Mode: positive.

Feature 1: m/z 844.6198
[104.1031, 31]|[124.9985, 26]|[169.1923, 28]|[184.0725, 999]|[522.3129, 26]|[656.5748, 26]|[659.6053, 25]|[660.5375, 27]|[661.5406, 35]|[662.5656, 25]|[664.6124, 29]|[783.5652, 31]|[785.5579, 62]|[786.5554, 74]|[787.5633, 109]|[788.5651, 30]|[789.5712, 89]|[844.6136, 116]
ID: ether phosphatidylcholine; PC O-42:8; C50H86NO7P; [M+H]+. Sum composition; the individual chains are not resolved. RT 9.9 min.
Peak formulas, by exact mass: m/z 844.6136 C50H87NO7P+ precursor; m/z 789.5712 C47H82O7P+ (C3H5N lost); m/z 787.5633 C47H80O7P+ (C3H7N lost)

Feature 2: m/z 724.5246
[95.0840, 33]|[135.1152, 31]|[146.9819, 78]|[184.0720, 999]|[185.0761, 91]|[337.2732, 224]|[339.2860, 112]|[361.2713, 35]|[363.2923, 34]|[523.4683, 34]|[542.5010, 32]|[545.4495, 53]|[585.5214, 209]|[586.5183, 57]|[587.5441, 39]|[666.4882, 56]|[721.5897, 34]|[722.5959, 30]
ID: The ion is C41H75NO7P+. (p = 0.94). RT 10.0 min.
Peak formulas, by exact mass: m/z 666.4882 C38H69NO6P+ (C3H6O lost); m/z 586.5183 C38H68NO3+; m/z 585.5214 C39H69O3+; m/z 339.2860 C21H39O3+; m/z 337.2732 C21H37O3+

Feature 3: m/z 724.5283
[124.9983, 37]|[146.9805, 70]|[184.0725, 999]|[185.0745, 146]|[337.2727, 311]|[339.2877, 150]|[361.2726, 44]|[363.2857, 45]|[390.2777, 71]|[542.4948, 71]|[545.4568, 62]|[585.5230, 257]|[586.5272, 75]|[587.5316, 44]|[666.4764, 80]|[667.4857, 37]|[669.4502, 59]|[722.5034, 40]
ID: The ion is C41H75NO7P+. Likely class: Glycerophospholipids. (p = 0.94). RT 10.0 min.
Peak formulas, by exact mass: m/z 585.5230 C39H69O3+; m/z 545.4568 C35H61O4+; m/z 542.4948 C36H64NO2+; m/z 363.2857 C23H39O3+; m/z 361.2726 C23H37O3+; m/z 339.2877 C21H39O3+; m/z 337.2727 C21H37O3+

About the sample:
Source: Homo sapiens
Mass spectrometer: maXis
Run details: blank or medium control
Study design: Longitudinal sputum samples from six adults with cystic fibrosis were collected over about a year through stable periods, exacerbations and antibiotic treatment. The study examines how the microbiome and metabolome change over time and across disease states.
Material: sputum
Clinical group: cystic fibrosis
Extract: ethyl acetate and methanol
Method: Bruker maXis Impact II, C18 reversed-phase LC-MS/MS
Project: Longitudinal CF Sputum Samples
Accession: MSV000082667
